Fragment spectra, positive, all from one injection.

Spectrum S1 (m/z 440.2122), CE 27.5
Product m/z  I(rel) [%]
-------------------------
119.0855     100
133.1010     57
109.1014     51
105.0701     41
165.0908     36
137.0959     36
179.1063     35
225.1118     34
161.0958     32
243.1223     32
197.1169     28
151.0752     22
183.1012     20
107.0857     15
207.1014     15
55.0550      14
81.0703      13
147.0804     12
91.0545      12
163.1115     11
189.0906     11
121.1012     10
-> C18H34NO11+; most likely C18H30O11 as [M+NH4]+. No structure assigned. Confidence 1.00.
Annotated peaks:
- 55.0550 C4H7+
- 81.0703 C6H9+
- 91.0545 C7H7+
- 105.0701 C8H9+
- 107.0857 C8H11+
- 109.1014 C8H13+
- 119.0855 C9H11+
- 121.1012 C9H13+
- 133.1010 C10H13+
- 137.0959 C9H13O+
- 147.0804 C10H11O+
- 151.0752 C9H11O2+
- 161.0958 C11H13O+
- 163.1115 C11H15O+
- 165.0908 C10H13O2+
- 179.1063 C11H15O2+
- 183.1012 C10H15O3+
- 189.0906 C12H13O2+
- 197.1169 C11H17O3+
- 207.1014 C12H15O3+
- 225.1118 C12H17O4+
- 243.1223 C12H19O5+ (loss of C6H15NO6)

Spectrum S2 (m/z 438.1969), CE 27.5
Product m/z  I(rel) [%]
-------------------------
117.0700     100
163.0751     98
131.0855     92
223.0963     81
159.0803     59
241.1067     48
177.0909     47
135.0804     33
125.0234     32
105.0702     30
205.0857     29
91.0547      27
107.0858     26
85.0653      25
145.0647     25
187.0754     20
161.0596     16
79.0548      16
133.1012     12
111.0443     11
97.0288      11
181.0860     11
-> C18H32NO11+; most likely C18H28O11 as [M+NH4]+. No structure assigned. Confidence 0.83.
Annotated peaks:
- 79.0548 C6H7+
- 85.0653 C5H9O+
- 91.0547 C7H7+
- 97.0288 C5H5O2+
- 105.0702 C8H9+
- 107.0858 C8H11+
- 111.0443 C6H7O2+
- 117.0700 C9H9+
- 125.0234 C6H5O3+
- 131.0855 C10H11+
- 133.1012 C10H13+
- 135.0804 C9H11O+
- 145.0647 C10H9O+
- 159.0803 C11H11O+
- 161.0596 C10H9O2+
- 163.0751 C10H11O2+
- 177.0909 C11H13O2+
- 181.0860 C10H13O3+
- 187.0754 C12H11O2+
- 205.0857 C12H13O3+
- 223.0963 C12H15O4+
- 241.1067 C12H17O5+ (loss of C6H15NO6)

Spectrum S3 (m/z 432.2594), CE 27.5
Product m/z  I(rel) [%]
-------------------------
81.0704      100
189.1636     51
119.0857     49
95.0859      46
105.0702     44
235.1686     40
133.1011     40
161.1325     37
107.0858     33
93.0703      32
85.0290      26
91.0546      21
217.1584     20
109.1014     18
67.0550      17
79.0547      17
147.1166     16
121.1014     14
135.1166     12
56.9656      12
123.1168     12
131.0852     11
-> C21H38NO8+; most likely C21H34O8 as [M+NH4]+. No structure assigned. Class: Prenol lipids. Confidence 0.99.
Annotated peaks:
- 67.0550 C5H7+
- 79.0547 C6H7+
- 81.0704 C6H9+
- 85.0290 C4H5O2+
- 91.0546 C7H7+
- 93.0703 C7H9+
- 95.0859 C7H11+
- 105.0702 C8H9+
- 107.0858 C8H11+
- 109.1014 C8H13+
- 119.0857 C9H11+
- 121.1014 C9H13+
- 123.1168 C9H15+
- 131.0852 C10H11+
- 133.1011 C10H13+
- 135.1166 C10H15+
- 147.1166 C11H15+
- 161.1325 C12H17+
- 189.1636 C14H21+
- 217.1584 C15H21O+

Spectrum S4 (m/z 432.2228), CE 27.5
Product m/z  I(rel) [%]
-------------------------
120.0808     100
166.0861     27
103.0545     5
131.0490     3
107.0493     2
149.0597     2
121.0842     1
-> The ion is best explained as C20H34NO9+.
Annotated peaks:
- 103.0545 C8H7+
- 166.0861 C9H12NO2+

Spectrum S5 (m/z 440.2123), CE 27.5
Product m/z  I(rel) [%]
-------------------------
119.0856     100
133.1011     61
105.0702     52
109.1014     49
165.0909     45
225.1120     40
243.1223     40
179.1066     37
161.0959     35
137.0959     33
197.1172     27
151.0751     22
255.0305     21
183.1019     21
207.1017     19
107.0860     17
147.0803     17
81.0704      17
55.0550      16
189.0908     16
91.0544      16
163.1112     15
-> C18H34NO11+; most likely C18H30O11 as [M+NH4]+. No structure assigned. Confidence 0.99.
Annotated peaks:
- 55.0550 C4H7+
- 81.0704 C6H9+
- 91.0544 C7H7+
- 105.0702 C8H9+
- 107.0860 C8H11+
- 109.1014 C8H13+
- 119.0856 C9H11+
- 133.1011 C10H13+
- 137.0959 C9H13O+
- 147.0803 C10H11O+
- 151.0751 C9H11O2+
- 161.0959 C11H13O+
- 163.1112 C11H15O+
- 165.0909 C10H13O2+
- 179.1066 C11H15O2+
- 183.1019 C10H15O3+
- 189.0908 C12H13O2+
- 197.1172 C11H17O3+
- 207.1017 C12H15O3+
- 225.1120 C12H17O4+
- 243.1223 C12H19O5+ (loss of C6H15NO6)

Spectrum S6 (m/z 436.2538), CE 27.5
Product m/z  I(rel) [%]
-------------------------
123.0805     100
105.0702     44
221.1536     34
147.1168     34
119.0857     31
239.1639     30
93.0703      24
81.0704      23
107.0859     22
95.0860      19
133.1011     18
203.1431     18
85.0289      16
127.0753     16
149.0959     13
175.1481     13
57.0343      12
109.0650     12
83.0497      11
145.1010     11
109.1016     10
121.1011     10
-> C20H38NO9+; most likely C20H34O9 as [M+NH4]+. No structure assigned. Confidence 0.93.
Annotated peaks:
- 57.0343 C3H5O+
- 81.0704 C6H9+
- 83.0497 C5H7O+
- 85.0289 C4H5O2+
- 93.0703 C7H9+
- 95.0860 C7H11+
- 105.0702 C8H9+
- 107.0859 C8H11+
- 109.0650 C7H9O+
- 109.1016 C8H13+
- 119.0857 C9H11+
- 121.1011 C9H13+
- 123.0805 C8H11O+
- 127.0753 C7H11O2+
- 133.1011 C10H13+
- 145.1010 C11H13+
- 147.1168 C11H15+
- 149.0959 C10H13O+
- 175.1481 C13H19+
- 203.1431 C14H19O+
- 221.1536 C14H21O2+
- 239.1639 C14H23O3+ (loss of C6H15NO6)

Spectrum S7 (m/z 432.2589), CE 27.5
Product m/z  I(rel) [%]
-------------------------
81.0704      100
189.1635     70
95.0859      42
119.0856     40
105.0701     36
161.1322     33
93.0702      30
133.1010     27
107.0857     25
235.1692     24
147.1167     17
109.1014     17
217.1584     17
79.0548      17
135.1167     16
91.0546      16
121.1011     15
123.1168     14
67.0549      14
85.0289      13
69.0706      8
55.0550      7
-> C21H38NO8+; most likely C21H34O8 as [M+NH4]+. No structure assigned. Class: Prenol lipids. Confidence 0.99.
Annotated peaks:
- 55.0550 C4H7+
- 67.0549 C5H7+
- 69.0706 C5H9+
- 79.0548 C6H7+
- 81.0704 C6H9+
- 85.0289 C4H5O2+
- 91.0546 C7H7+
- 93.0702 C7H9+
- 95.0859 C7H11+
- 105.0701 C8H9+
- 107.0857 C8H11+
- 109.1014 C8H13+
- 119.0856 C9H11+
- 121.1011 C9H13+
- 123.1168 C9H15+
- 133.1010 C10H13+
- 135.1167 C10H15+
- 147.1167 C11H15+
- 161.1322 C12H17+
- 189.1635 C14H21+
- 217.1584 C15H21O+
- 235.1692 C15H23O2+ (loss of C6H15NO6)

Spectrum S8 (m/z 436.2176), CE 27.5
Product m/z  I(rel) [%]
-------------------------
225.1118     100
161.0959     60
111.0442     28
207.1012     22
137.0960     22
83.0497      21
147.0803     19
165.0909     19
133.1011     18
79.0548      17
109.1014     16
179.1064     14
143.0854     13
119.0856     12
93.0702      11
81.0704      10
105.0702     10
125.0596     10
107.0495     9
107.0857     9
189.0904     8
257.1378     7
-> Best ion formula, uncertain: C19H34NO10+. Confidence 0.64.
Possible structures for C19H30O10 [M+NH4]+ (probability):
- COC(=O)CC(O)C(C)CC=CC=C(C)C(=O)OC1OC(CO)C(O)C(O)C1O, p=0.10
- not listed, p=0.90
Annotated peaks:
- 79.0548 C6H7+
- 81.0704 C6H9+
- 83.0497 C5H7O+
- 93.0702 C7H9+
- 105.0702 C8H9+
- 107.0495 C7H7O+
- 107.0857 C8H11+
- 109.1014 C8H13+
- 111.0442 C6H7O2+
- 119.0856 C9H11+
- 125.0596 C7H9O2+
- 133.1011 C10H13+
- 137.0960 C9H13O+
- 143.0854 C11H11+
- 147.0803 C10H11O+
- 161.0959 C11H13O+
- 165.0909 C10H13O2+
- 179.1064 C11H15O2+
- 189.0904 C12H13O2+
- 207.1012 C12H15O3+
- 225.1118 C12H17O4+
- 257.1378 C13H21O5+ (loss of C6H13NO5)

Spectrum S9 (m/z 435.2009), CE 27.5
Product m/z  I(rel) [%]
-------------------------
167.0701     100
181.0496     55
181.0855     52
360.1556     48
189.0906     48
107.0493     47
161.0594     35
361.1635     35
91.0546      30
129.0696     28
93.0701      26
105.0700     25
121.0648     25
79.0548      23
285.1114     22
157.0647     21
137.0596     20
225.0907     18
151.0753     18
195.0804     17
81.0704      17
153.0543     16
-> The ion is C23H31O8+. Confidence 0.99.
Annotated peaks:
- 79.0548 C6H7+
- 81.0704 C6H9+
- 91.0546 C7H7+
- 93.0701 C7H9+
- 105.0700 C8H9+
- 107.0493 C7H7O+
- 121.0648 C8H9O+
- 129.0696 C10H9+
- 137.0596 C8H9O2+
- 151.0753 C9H11O2+
- 153.0543 C8H9O3+
- 157.0647 C11H9O+
- 161.0594 C10H9O2+
- 167.0701 C9H11O3+
- 181.0496 C9H9O4+
- 181.0855 C10H13O3+
- 189.0906 C12H13O2+
- 195.0804 C14H11O+
- 225.0907 C15H13O2+

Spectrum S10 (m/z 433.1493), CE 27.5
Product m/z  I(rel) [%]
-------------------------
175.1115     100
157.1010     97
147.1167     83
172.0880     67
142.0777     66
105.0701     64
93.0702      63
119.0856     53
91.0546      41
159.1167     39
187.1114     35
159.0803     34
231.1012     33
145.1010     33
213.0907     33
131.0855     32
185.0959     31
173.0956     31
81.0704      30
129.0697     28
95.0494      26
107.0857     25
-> C22H25O9+; most likely C22H24O9 as [M+H]+. No structure assigned. Confidence 0.89.
Annotated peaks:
- 81.0704 C6H9+
- 91.0546 C7H7+
- 93.0702 C7H9+
- 95.0494 C6H7O+
- 105.0701 C8H9+
- 107.0857 C8H11+
- 119.0856 C9H11+
- 129.0697 C10H9+
- 131.0855 C10H11+
- 142.0777 C11H10+•
- 145.1010 C11H13+
- 147.1167 C11H15+
- 157.1010 C12H13+
- 159.0803 C11H11O+
- 159.1167 C12H15+
- 172.0880 C12H12O+•
- 173.0956 C12H13O+
- 175.1115 C12H15O+
- 185.0959 C13H13O+
- 187.1114 C13H15O+
- 213.0907 C14H13O2+
- 231.1012 C14H15O3+

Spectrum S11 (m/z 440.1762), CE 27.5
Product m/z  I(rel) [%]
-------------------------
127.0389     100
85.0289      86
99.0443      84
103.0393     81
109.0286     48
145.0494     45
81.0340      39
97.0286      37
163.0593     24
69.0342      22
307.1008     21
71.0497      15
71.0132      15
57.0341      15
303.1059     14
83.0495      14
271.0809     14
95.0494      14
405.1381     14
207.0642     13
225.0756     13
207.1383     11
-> C17H30NO12+; most likely C17H26O12 as [M+NH4]+. No structure assigned. Confidence 0.97.
Annotated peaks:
- 57.0341 C3H5O+
- 69.0342 C4H5O+
- 71.0132 C3H3O2+
- 71.0497 C4H7O+
- 81.0340 C5H5O+
- 83.0495 C5H7O+
- 85.0289 C4H5O2+
- 95.0494 C6H7O+
- 97.0286 C5H5O2+
- 99.0443 C5H7O2+
- 103.0393 C4H7O3+
- 109.0286 C6H5O2+
- 127.0389 C6H7O3+
- 145.0494 C6H9O4+
- 207.1383 C13H19O2+
- 225.0756 C11H13O5+

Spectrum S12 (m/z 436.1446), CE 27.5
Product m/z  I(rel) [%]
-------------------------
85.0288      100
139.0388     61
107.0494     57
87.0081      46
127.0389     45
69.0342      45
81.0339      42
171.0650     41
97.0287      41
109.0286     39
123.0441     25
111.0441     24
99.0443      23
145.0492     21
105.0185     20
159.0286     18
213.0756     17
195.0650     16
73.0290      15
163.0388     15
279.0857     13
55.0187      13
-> The ion is C17H26NO12+. Confidence 0.99.
Annotated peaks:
- 55.0187 C3H3O+
- 69.0342 C4H5O+
- 73.0290 C3H5O2+
- 81.0339 C5H5O+
- 85.0288 C4H5O2+
- 87.0081 C3H3O3+
- 97.0287 C5H5O2+
- 99.0443 C5H7O2+
- 105.0185 C3H5O4+
- 107.0494 C7H7O+
- 109.0286 C6H5O2+
- 111.0441 C6H7O2+
- 123.0441 C7H7O2+
- 127.0389 C6H7O3+
- 139.0388 C7H7O3+
- 145.0492 C6H9O4+
- 159.0286 C6H7O5+
- 163.0388 C9H7O3+
- 171.0650 C8H11O4+
- 195.0650 C10H11O4+
- 213.0756 C10H13O5+

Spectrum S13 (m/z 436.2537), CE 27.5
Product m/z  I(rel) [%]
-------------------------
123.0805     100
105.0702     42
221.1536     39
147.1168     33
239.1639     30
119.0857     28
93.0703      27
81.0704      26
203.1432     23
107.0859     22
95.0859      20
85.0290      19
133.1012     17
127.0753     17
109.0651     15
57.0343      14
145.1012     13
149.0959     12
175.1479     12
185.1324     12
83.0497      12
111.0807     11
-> C20H38NO9+; most likely C20H34O9 as [M+NH4]+. No structure assigned. Confidence 0.93.
Annotated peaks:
- 57.0343 C3H5O+
- 81.0704 C6H9+
- 83.0497 C5H7O+
- 85.0290 C4H5O2+
- 93.0703 C7H9+
- 95.0859 C7H11+
- 105.0702 C8H9+
- 107.0859 C8H11+
- 109.0651 C7H9O+
- 111.0807 C7H11O+
- 119.0857 C9H11+
- 123.0805 C8H11O+
- 127.0753 C7H11O2+
- 133.1012 C10H13+
- 145.1012 C11H13+
- 147.1168 C11H15+
- 149.0959 C10H13O+
- 175.1479 C13H19+
- 185.1324 C14H17+
- 203.1432 C14H19O+
- 221.1536 C14H21O2+
- 239.1639 C14H23O3+ (loss of C6H15NO6)

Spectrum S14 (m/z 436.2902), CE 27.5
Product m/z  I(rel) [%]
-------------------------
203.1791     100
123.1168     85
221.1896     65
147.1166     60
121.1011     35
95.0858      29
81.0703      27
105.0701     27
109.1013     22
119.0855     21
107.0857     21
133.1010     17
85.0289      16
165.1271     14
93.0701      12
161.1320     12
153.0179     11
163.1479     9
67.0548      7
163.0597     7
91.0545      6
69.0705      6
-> C21H42NO8+; most likely C21H38O8 as [M+NH4]+. No structure assigned. Confidence 0.91.
Annotated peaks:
- 67.0548 C5H7+
- 69.0705 C5H9+
- 81.0703 C6H9+
- 85.0289 C4H5O2+
- 91.0545 C7H7+
- 93.0701 C7H9+
- 95.0858 C7H11+
- 105.0701 C8H9+
- 107.0857 C8H11+
- 109.1013 C8H13+
- 119.0855 C9H11+
- 121.1011 C9H13+
- 123.1168 C9H15+
- 133.1010 C10H13+
- 147.1166 C11H15+
- 153.0179 C7H5O4+
- 161.1320 C12H17+
- 163.0597 C6H11O5+
- 163.1479 C12H19+
- 165.1271 C11H17O+
- 203.1791 C15H23+
- 221.1896 C15H25O+

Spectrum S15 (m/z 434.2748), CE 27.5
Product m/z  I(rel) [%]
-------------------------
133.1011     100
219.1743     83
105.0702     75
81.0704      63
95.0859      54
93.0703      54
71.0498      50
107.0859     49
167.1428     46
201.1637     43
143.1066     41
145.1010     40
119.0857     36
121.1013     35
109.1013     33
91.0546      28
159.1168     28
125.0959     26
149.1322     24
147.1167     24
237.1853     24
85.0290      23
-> C21H40NO8+; most likely C21H36O8 as [M+NH4]+. No structure assigned. Confidence 0.99.
Annotated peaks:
- 71.0498 C4H7O+
- 81.0704 C6H9+
- 85.0290 C4H5O2+
- 91.0546 C7H7+
- 93.0703 C7H9+
- 95.0859 C7H11+
- 105.0702 C8H9+
- 107.0859 C8H11+
- 109.1013 C8H13+
- 119.0857 C9H11+
- 121.1013 C9H13+
- 125.0959 C8H13O+
- 133.1011 C10H13+
- 143.1066 C8H15O2+
- 145.1010 C11H13+
- 147.1167 C11H15+
- 149.1322 C11H17+
- 159.1168 C12H15+
- 167.1428 C11H19O+
- 201.1637 C15H21+
- 219.1743 C15H23O+
- 237.1853 C15H25O2+ (loss of C6H15NO6)

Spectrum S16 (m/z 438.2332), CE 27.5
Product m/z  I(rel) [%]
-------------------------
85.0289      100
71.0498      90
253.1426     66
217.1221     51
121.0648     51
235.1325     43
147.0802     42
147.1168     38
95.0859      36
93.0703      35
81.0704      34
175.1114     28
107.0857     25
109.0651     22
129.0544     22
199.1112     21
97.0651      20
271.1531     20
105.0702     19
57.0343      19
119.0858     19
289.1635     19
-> C19H36NO10+; most likely C19H32O10 as [M+NH4]+. No structure assigned. Confidence 0.98.
Possible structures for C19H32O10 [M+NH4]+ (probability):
- CC(CC=CCC(C)C(CC(=O)O)OC1OCC(O)C(O)C1O)C(O)CC(=O)O (in silico), p=0.12
- not listed, p=0.88
Annotated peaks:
- 57.0343 C3H5O+
- 71.0498 C4H7O+
- 81.0704 C6H9+
- 85.0289 C4H5O2+
- 93.0703 C7H9+
- 95.0859 C7H11+
- 97.0651 C6H9O+
- 105.0702 C8H9+
- 107.0857 C8H11+
- 109.0651 C7H9O+
- 119.0858 C9H11+
- 121.0648 C8H9O+
- 129.0544 C6H9O3+
- 147.0802 C10H11O+
- 147.1168 C11H15+
- 175.1114 C12H15O+
- 199.1112 C14H15O+
- 217.1221 C14H17O2+
- 235.1325 C14H19O3+

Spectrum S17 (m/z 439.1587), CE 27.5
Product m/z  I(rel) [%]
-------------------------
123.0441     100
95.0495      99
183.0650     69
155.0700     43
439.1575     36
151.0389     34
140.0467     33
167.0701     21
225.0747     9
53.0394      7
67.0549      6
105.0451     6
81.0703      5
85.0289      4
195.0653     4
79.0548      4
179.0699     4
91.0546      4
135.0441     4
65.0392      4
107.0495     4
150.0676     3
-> C21H27O10+; most likely C21H26O10 as [M+H]+. No structure assigned. Confidence 0.95.
Possible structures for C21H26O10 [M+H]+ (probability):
- COc1cc(C(O)C(CO)Oc2c(OC)cc(C(=O)CO)cc2OC)cc(OC)c1O (in silico), p=0.19
- not listed, p=0.81
Annotated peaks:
- 53.0394 C4H5+
- 67.0549 C5H7+
- 79.0548 C6H7+
- 81.0703 C6H9+
- 85.0289 C4H5O2+
- 91.0546 C7H7+
- 95.0495 C6H7O+
- 123.0441 C7H7O2+
- 135.0441 C8H7O2+
- 140.0467 C7H8O3+•
- 151.0389 C8H7O3+
- 155.0700 C8H11O3+
- 167.0701 C9H11O3+
- 179.0699 C10H11O3+
- 183.0650 C9H11O4+
- 195.0653 C10H11O4+
- 439.1575 C21H27O10+ (precursor)

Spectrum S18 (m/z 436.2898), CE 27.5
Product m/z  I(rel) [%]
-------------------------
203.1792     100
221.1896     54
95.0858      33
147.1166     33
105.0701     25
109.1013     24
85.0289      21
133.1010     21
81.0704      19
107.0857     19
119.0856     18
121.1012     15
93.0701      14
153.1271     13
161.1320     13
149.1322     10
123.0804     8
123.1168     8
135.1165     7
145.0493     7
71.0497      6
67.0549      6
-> C21H42NO8+; most likely C21H38O8 as [M+NH4]+. No structure assigned. Confidence 0.91.
Annotated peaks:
- 67.0549 C5H7+
- 71.0497 C4H7O+
- 81.0704 C6H9+
- 85.0289 C4H5O2+
- 93.0701 C7H9+
- 95.0858 C7H11+
- 105.0701 C8H9+
- 107.0857 C8H11+
- 109.1013 C8H13+
- 119.0856 C9H11+
- 121.1012 C9H13+
- 123.0804 C8H11O+
- 123.1168 C9H15+
- 133.1010 C10H13+
- 135.1165 C10H15+
- 145.0493 C6H9O4+
- 147.1166 C11H15+
- 149.1322 C11H17+
- 153.1271 C10H17O+
- 161.1320 C12H17+
- 203.1792 C15H23+
- 221.1896 C15H25O+

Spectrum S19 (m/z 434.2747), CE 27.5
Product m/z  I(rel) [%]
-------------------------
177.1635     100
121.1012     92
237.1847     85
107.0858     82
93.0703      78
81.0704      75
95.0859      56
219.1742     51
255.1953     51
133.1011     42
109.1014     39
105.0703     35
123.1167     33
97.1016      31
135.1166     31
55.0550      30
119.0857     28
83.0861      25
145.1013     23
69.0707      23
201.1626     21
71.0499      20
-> C21H40NO8+; most likely C21H36O8 as [M+NH4]+. No structure assigned. Confidence 0.99.
Annotated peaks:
- 55.0550 C4H7+
- 69.0707 C5H9+
- 71.0499 C4H7O+
- 81.0704 C6H9+
- 83.0861 C6H11+
- 93.0703 C7H9+
- 95.0859 C7H11+
- 97.1016 C7H13+
- 105.0703 C8H9+
- 107.0858 C8H11+
- 109.1014 C8H13+
- 119.0857 C9H11+
- 121.1012 C9H13+
- 123.1167 C9H15+
- 133.1011 C10H13+
- 135.1166 C10H15+
- 145.1013 C11H13+
- 177.1635 C13H21+
- 219.1742 C15H23O+
- 237.1847 C15H25O2+ (loss of C6H15NO6)
- 255.1953 C15H27O3+ (loss of C6H13NO5)

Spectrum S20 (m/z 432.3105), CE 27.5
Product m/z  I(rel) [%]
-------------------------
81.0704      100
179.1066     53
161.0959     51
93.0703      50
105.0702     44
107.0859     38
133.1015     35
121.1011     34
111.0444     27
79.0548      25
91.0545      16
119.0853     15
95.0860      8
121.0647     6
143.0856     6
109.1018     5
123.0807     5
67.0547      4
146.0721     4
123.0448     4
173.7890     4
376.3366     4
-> The ion is C26H42NO4+. Confidence 1.00.
Annotated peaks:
- 67.0547 C5H7+
- 79.0548 C6H7+
- 81.0704 C6H9+
- 91.0545 C7H7+
- 93.0703 C7H9+
- 95.0860 C7H11+
- 105.0702 C8H9+
- 107.0859 C8H11+
- 109.1018 C8H13+
- 111.0444 C6H7O2+
- 119.0853 C9H11+
- 121.0647 C8H9O+
- 121.1011 C9H13+
- 123.0448 C7H7O2+
- 123.0807 C8H11O+
- 133.1015 C10H13+
- 143.0856 C11H11+
- 161.0959 C11H13O+
- 179.1066 C11H15O2+

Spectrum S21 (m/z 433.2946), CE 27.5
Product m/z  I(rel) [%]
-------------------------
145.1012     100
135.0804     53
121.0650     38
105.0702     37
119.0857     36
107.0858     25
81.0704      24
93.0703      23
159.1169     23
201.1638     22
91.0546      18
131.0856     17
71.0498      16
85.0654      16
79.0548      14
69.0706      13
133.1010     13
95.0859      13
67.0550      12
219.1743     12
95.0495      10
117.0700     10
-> The ion is C26H41O5+. Confidence 1.00.
Annotated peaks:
- 67.0550 C5H7+
- 69.0706 C5H9+
- 71.0498 C4H7O+
- 79.0548 C6H7+
- 81.0704 C6H9+
- 85.0654 C5H9O+
- 91.0546 C7H7+
- 93.0703 C7H9+
- 95.0495 C6H7O+
- 95.0859 C7H11+
- 105.0702 C8H9+
- 107.0858 C8H11+
- 117.0700 C9H9+
- 119.0857 C9H11+
- 121.0650 C8H9O+
- 131.0856 C10H11+
- 133.1010 C10H13+
- 135.0804 C9H11O+
- 145.1012 C11H13+
- 159.1169 C12H15+
- 201.1638 C15H21+
- 219.1743 C15H23O+

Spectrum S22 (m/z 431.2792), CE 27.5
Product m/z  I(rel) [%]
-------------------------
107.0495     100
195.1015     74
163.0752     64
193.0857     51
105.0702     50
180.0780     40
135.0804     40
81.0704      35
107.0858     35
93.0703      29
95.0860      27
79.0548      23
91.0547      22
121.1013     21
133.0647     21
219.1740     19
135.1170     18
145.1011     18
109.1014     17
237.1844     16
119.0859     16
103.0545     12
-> The ion is C26H39O5+. Class: Prenol lipids. Confidence 0.95.
Annotated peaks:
- 79.0548 C6H7+
- 81.0704 C6H9+
- 91.0547 C7H7+
- 93.0703 C7H9+
- 95.0860 C7H11+
- 103.0545 C8H7+
- 105.0702 C8H9+
- 107.0495 C7H7O+
- 107.0858 C8H11+
- 109.1014 C8H13+
- 119.0859 C9H11+
- 121.1013 C9H13+
- 133.0647 C9H9O+
- 135.0804 C9H11O+
- 135.1170 C10H15+
- 145.1011 C11H13+
- 163.0752 C10H11O2+
- 180.0780 C10H12O3+•
- 193.0857 C11H13O3+
- 195.1015 C11H15O3+
- 219.1740 C15H23O+
- 237.1844 C15H25O2+ (loss of C11H14O3)

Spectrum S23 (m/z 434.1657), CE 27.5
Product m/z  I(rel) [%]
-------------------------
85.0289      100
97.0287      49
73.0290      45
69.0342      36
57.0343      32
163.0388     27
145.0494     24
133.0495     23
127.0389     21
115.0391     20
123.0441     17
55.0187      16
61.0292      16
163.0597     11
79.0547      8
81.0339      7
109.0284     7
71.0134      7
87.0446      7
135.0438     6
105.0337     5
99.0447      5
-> C18H28NO11+; most likely C18H24O11 as [M+NH4]+. No structure assigned. Class: Organooxygen compounds. Confidence 0.97.
Possible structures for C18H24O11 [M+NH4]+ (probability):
- O=C(OC1OC(COC2OCC(O)C(O)C2O)C(O)C(O)C1O)c1ccccc1, p=0.49
- Paeonicluside, O=Cc1ccccc1OC1OC(COC2OCC(O)C(O)C2O)C(O)C(O)C1O, p=0.07
- not listed, p=0.44
Annotated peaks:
- 55.0187 C3H3O+
- 57.0343 C3H5O+
- 61.0292 C2H5O2+
- 69.0342 C4H5O+
- 71.0134 C3H3O2+
- 73.0290 C3H5O2+
- 79.0547 C6H7+
- 81.0339 C5H5O+
- 85.0289 C4H5O2+
- 87.0446 C4H7O2+
- 97.0287 C5H5O2+
- 99.0447 C5H7O2+
- 105.0337 C7H5O+
- 109.0284 C6H5O2+
- 115.0391 C5H7O3+
- 123.0441 C7H7O2+
- 127.0389 C6H7O3+
- 133.0495 C5H9O4+
- 135.0438 C8H7O2+
- 145.0494 C6H9O4+
- 163.0388 C9H7O3+
- 163.0597 C6H11O5+

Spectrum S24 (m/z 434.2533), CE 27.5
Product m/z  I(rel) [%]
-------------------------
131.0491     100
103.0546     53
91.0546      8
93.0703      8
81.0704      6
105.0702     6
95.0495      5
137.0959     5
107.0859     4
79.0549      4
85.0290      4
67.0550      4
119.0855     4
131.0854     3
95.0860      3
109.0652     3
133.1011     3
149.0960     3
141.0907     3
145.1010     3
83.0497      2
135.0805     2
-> C24H36NO6+; most likely C24H32O6 as [M+NH4]+. No structure assigned. Confidence 0.98.
Annotated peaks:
- 81.0704 C6H9+
- 91.0546 C7H7+
- 93.0703 C7H9+
- 95.0495 C6H7O+
- 103.0546 C8H7+
- 105.0702 C8H9+
- 107.0859 C8H11+
- 131.0491 C9H7O+
- 137.0959 C9H13O+

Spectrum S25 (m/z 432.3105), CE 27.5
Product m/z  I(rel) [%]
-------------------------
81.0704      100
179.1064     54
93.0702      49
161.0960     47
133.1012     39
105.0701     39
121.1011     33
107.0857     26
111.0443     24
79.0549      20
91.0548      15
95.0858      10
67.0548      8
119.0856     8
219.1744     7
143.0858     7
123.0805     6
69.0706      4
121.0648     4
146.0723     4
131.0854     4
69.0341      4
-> The ion is C26H42NO4+. Class: Prenol lipids. Confidence 1.00.
Annotated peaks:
- 67.0548 C5H7+
- 79.0549 C6H7+
- 81.0704 C6H9+
- 91.0548 C7H7+
- 93.0702 C7H9+
- 95.0858 C7H11+
- 105.0701 C8H9+
- 107.0857 C8H11+
- 111.0443 C6H7O2+
- 119.0856 C9H11+
- 121.1011 C9H13+
- 123.0805 C8H11O+
- 133.1012 C10H13+
- 143.0858 C11H11+
- 161.0960 C11H13O+
- 179.1064 C11H15O2+
- 219.1744 C15H23O+

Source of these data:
Source given for the study: Illicium henryi
Instrument: Q Exactive
Data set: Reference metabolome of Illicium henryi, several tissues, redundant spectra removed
